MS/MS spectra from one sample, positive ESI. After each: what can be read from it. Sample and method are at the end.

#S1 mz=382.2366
- 69.0698,182 [C5H9+]
- 81.0697,120 [C6H9+]
- 98.0234,89 [C4H4NO2+]
- 239.1787,148 [C18H23+]
- 270.1482,92 [C17H20NO2+]
- 296.1635,91 [C19H22NO2+]
- 302.1742,118 [C18H24NO3+]
- 314.1741,189 [C19H24NO3+]
- 338.2104,150 [C22H28NO2+]
- 382.2364,999 [C24H32NO3+ (precursor)]
ID: Ion formula C24H32NO3+; adduct and structure open. tR 489 s.

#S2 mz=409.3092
- 69.0698,151 [C5H9+]
- 71.0490,999 [C4H7O+]
- 81.0697,63 [C6H9+]
- 83.0853,61 [C6H11+]
- 95.0853,73 [C7H11+]
- 123.1165,111 [C9H15+]
- 173.0956,54 [C12H13O+]
- 211.1476,205 [C16H19+]
- 269.1893,244 [C19H25O+]
- 409.3093,819 [C28H41O2+ (precursor)]
ID: Ion formula C28H41O2+; adduct and structure open. Class: Steroids and steroid derivatives. May be an in-source fragment. tR 488 s.

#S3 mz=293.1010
- 201.0907,73 [C13H13O2+]
- 211.0748,43 [C14H11O2+]
- 213.0906,50 [C14H13O2+]
- 229.0854,228 [C14H13O3+]
- 231.1012,42 [C14H15O3+]
- 239.0695,62 [C15H11O3+]
- 257.0803,999 [C15H13O4+]
- 258.0837,78
- 275.0909,335 [C15H15O5+]
- 293.1020,42 [C15H17O6+ (precursor)]
ID: Putatively Altenuene (C15H16O6, [M+H]+): COc1cc(O)c2c(c1)C1=CC(O)C(O)CC1(C)OC2=O Regioisomers cannot be ruled out by MS2. (Organoheterocyclic compounds > Benzopyrans). tR 487 s.

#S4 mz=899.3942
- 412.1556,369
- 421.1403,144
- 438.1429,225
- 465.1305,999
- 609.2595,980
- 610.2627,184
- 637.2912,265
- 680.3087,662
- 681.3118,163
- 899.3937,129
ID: No annotation. tR 482 s.

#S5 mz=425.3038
- 69.0698,988 [C5H9+]
- 81.0697,207 [C6H9+]
- 83.0853,394 [C6H11+]
- 95.0853,211 [C7H11+]
- 189.0906,514 [C12H13O2+]
- 213.1268,192 [C15H17O+]
- 231.1374,383 [C15H19O2+]
- 301.1788,190 [C19H25O3+]
- 407.2933,603 [C28H39O2+]
- 425.3039,999 [C28H41O3+ (precursor)]
ID: Ion formula C28H41O3+; adduct and structure open. tR 479 s.

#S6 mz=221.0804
- 69.0334,330 [C4H5O+]
- 83.0489,49 [C5H7O+]
- 111.0438,569 [C6H7O2+]
- 137.0231,37 [C7H5O3+]
- 165.0543,42 [C9H9O3+]
- 175.0750,31 [C11H11O2+]
- 177.0542,45 [C10H9O3+]
- 191.0699,49 [C11H11O3+]
- 193.0855,97 [C11H13O3+]
- 221.0802,999 [C12H13O4+ (precursor)]
ID: Ion formula C12H13O4+; adduct and structure open. tR 489 s.

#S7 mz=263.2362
- 67.0542,305 [C5H7+]
- 81.0697,502 [C6H9+]
- 95.0853,581 [C7H11+]
- 109.1009,389 [C8H13+]
- 121.1009,162 [C9H13+]
- 123.1165,214 [C9H15+]
- 133.1008,153 [C10H13+]
- 161.1320,135 [C12H17+]
- 245.2257,453 [C18H29+]
- 263.2362,999 [C18H31O+ (precursor)]
ID: Ion formula C18H31O+; adduct and structure open. Class: Fatty Acyls. May be an in-source fragment. tR 484 s.

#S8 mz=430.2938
- 69.0698,115 [C5H9+]
- 161.1320,108 [C12H17+]
- 170.1171,292 [C9H16NO2+ (piece *c1c(O)c(C(C)CC)n(C)c1O)]
- 182.1172,253 [C10H16NO2+]
- 214.1069,999 [C10H16NO4+]
- 358.2366,117 [C22H32NO3+ (piece *C1C=CC2CC(C)CC(C)C2C1C(=O)c1c(O)c(C(C)CC)n(C)c1O)]
- 394.2730,161 [C26H36NO2+]
- 412.2834,767 [C26H38NO3+]
- 413.2868,135
- 430.2939,111 [C26H40NO4+ (precursor)]
ID: [M+H]+ of C26H39NO4; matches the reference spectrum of CCC(C)c1c(O)c(C(=O)C2C3C(C)CC(C)CC3C=CC2C2(C)OC2C)c(O)n1C. tR 487 s.

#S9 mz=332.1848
- 84.0442,140 [C4H6NO+]
- 102.0548,195 [C4H8NO2+]
- 107.0853,132 [C8H11+]
- 152.0339,386 [C7H6NO3+]
- 163.1477,780 [C12H19+]
- 170.0443,265 [C7H8NO4+]
- 188.0549,705
- 304.1898,460 [C18H26NO3+]
- 314.1744,152 [C19H24NO3+]
- 332.1846,999 [C19H26NO4+ (precursor)]
ID: Ion formula C19H26NO4+; adduct and structure open. tR 493 s.

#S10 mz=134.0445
- 74.0235,999 [C2H4NO2+]
- 75.0269,19
- 79.0540,54
- 88.0391,780 [C3H6NO2+]
- 89.0423,20
- 105.0696,27
- 106.0649,23
- 107.0489,34
- 116.0339,109 [C4H6NO3+]
- 134.0445,86 [C4H8NO4+ (precursor)]
ID: C4H7NO4, seen as [M+H]+; assigned to Aspartic acid, NC(CC(=O)O)C(=O)O. Class: Carboxylic acids and derivatives. tR 485 s.
Chance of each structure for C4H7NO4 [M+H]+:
- Aspartic acid, NC(CC(=O)O)C(=O)O, p=0.96
- none of these, p=0.04

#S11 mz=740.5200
- 67.0542,375 [C5H7+]
- 69.0698,146 [C5H9+]
- 81.0697,526 [C6H9+]
- 93.0697,151 [C7H9+]
- 95.0853,422 [C7H11+]
- 109.1009,204 [C8H13+]
- 306.2782,999 [C20H36NO+]
- 337.2726,280 [C21H37O3+]
- 599.5016,850 [C39H67O4+]
- 600.5052,229
ID: [M+H]+ of PE 36:4, C41H74NO8P (rule-based lipid annotation). Only the total of carbons and double bonds is known. tR 482 s.

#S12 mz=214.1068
- 57.0700,99 [C4H9+]
- 69.0698,36
- 85.0646,67 [C5H9O+]
- 86.0962,64 [C5H12N+]
- 112.0754,36
- 140.0339,97 [C6H6NO3+]
- 172.0964,981 [C8H14NO3+]
- 173.0998,41
- 196.0963,138 [C10H14NO3+]
- 214.1069,999 [C10H16NO4+ (precursor)]
ID: Ion formula C10H16NO4+; adduct and structure open. tR 483 s.

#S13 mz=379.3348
- 57.0700,228 [C4H9+]
- 69.0698,999 [C5H9+]
- 81.0697,118 [C6H9+]
- 83.0853,309 [C6H11+]
- 95.0853,117 [C7H11+]
- 125.1321,165 [C9H17+]
- 145.1008,171 [C11H13+]
- 159.1164,165 [C12H15+]
- 253.1943,98 [C19H25+]
- 379.3342,264 [C28H43+ (precursor)]
ID: Ion formula C28H43+; adduct and structure open. Class: Steroids and steroid derivatives. tR 493 s.
Chance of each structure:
- Ergosterol, CC(C)C(C)C=CC(C)C1CCC2C3=CC=C4CC(O)CCC4(C)C3CCC21C as [M+H-H2O]+, p=0.26
- CC(C)C(C)C=CC(C)C1CCC2C3C(O)C=C4CC(O)CCC4(C)C3CCC12C as [M+H-2H2O]+, p=0.08
- CC1=C(C=CC2=CCCC3(C)C2CCC3C(C)C=CC(C)C(C)C)CC(O)CC1 as [M+H-H2O]+, p=0.04
- ergosta-7,22-diene-3beta,6beta-diol, CC(C)C(C)C=CC(C)C1CCC2C3=CC(O)C4CC(O)CCC4(C)C3CCC21C as [M+H-2H2O]+, p=0.03
- none of these, p=0.59

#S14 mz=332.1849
- 102.0547,205 [C4H8NO2+]
- 107.0852,164 [C8H11+]
- 149.1320,171 [C11H17+]
- 152.0338,368 [C7H6NO3+]
- 163.1476,805 [C12H19+]
- 170.0443,267 [C7H8NO4+]
- 188.0549,722
- 304.1897,471 [C18H26NO3+]
- 314.1742,161 [C19H24NO3+]
- 332.1845,999 [C19H26NO4+ (precursor)]
ID: Ion formula C19H26NO4+; adduct and structure open. tR 482 s.

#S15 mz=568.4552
- 62.0601,49 [C2H8NO+]
- 81.0697,130 [C6H9+]
- 84.0806,63 [C5H10N+]
- 102.0911,310 [C5H12NO+]
- 123.1165,389 [C9H15+]
- 311.2935,451 [C20H39O2+]
- 368.3510,999 [C23H46NO2+]
- 369.3542,108
- 394.3666,43 [C25H48NO2+]
- 568.4552,543 [C33H62NO6+ (precursor)]
ID: C33H62NO6+; most likely C33H61NO6 as [M+H]+. No structure assigned. Class: Fatty Acyls. tR 485 s.
Chance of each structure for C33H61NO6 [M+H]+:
- CCCCCCCCCCCCCCCCCC(=O)OCCN1C(C)(C)CC(OC(=O)CCC(=O)O)CC1(C)C (in silico), p=0.22
- none of these, p=0.78

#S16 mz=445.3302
- 57.0701,188 [C4H9+]
- 69.0698,999 [C5H9+]
- 83.0853,294 [C6H11+]
- 95.0853,81 [C7H11+]
- 125.1322,176 [C9H17+]
- 189.0907,145 [C12H13O2+]
- 285.1845,182 [C19H25O2+]
- 401.1881,92
- 409.3105,215 [C28H41O2+]
- 445.3326,183 [C28H45O4+ (precursor)]
ID: Ion formula C28H45O4+; adduct and structure open. tR 489 s.

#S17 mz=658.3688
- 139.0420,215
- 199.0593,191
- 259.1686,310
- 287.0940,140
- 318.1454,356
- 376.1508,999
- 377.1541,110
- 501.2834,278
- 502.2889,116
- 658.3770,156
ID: Unknown. tR 491 s.

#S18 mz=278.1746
- 67.0542,25 [C5H7+]
- 81.0697,34 [C6H9+]
- 95.0853,37 [C7H11+]
- 97.1010,30 [C7H13+]
- 140.0339,172 [C6H6NO3+]
- 154.0494,64 [C7H8NO3+]
- 168.0652,16 [C8H10NO3+]
- 182.0808,34 [C9H12NO3+]
- 208.0963,41 [C11H14NO3+]
- 278.1743,999 [C16H24NO3+ (precursor)]
ID: C16H24NO3+; most likely C16H23NO3 as [M+H]+. No structure assigned. tR 489 s.
Chance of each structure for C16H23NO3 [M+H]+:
- Cordypyridone B, C=CC1(C)CC(C)CC(C)C1c1c(O)ccn(O)c1=O, p=0.33
- CC1CC(C)C2c3c(ccn(O)c3=O)OC(C)C2(C)C1, p=0.16
- C=CCC1CC(C)CC(C)C1c1c(O)ccn(O)c1=O, p=0.12
- Hypocrellutin A, CC1CC(C)C2c3c(ccn(O)c3=O)OC(C)(C1)C2C, p=0.10
- none of these, p=0.29

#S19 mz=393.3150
- 57.0701,263 [C4H9+]
- 69.0698,999 [C5H9+]
- 83.0853,289 [C6H11+]
- 95.0853,183 [C7H11+]
- 149.0229,290
- 182.1172,453
- 249.1631,217 [C19H21+]
- 267.1738,232 [C19H23O+]
- 375.3036,377 [C28H39+]
- 393.3143,776 [C28H41O+ (precursor)]
ID: Ion formula C28H41O+; adduct and structure open. Class: Steroids and steroid derivatives. tR 479 s.

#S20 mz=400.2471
- 84.0442,144 [C4H6NO+]
- 105.0697,216 [C8H9+]
- 107.0853,186 [C8H11+]
- 145.1009,289 [C11H13+]
- 159.1164,134 [C12H15+]
- 178.0859,169 [C10H12NO2+]
- 196.0965,409 [C10H14NO3+]
- 201.1634,999 [C15H21+]
- 382.2365,200 [C24H32NO3+]
- 400.2471,353 [C24H34NO4+ (precursor)]
ID: Formula C24H33NO4, ion [M+H]+. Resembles Altersetin (C1(O)=NC(C(C)O)C(=O)C1=C(O)C1(C)C(C=CC=CC)C=CC2CC(C)CCC21) but not peak for peak; possibly an isomer. Ambiguous: CC=CC=CC1C=CC2CC(C)CCC2C1(C)C(=O)c1c(O)[nH]c(C(C)O)c1O fits too. Class: Pyrrolines. tR 489 s.

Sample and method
Species: Alternaria
Acquired on: Q Exactive
Study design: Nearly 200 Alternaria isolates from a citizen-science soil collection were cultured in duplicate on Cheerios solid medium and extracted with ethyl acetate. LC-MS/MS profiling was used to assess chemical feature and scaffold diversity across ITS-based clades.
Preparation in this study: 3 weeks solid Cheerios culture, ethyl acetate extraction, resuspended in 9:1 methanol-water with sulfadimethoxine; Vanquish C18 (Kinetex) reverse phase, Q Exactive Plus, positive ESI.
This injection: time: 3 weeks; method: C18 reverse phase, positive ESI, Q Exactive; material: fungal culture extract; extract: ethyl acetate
Title: Chemical and Genetic Fungal Diversity
Tags: LCMS, ALTERNARIA
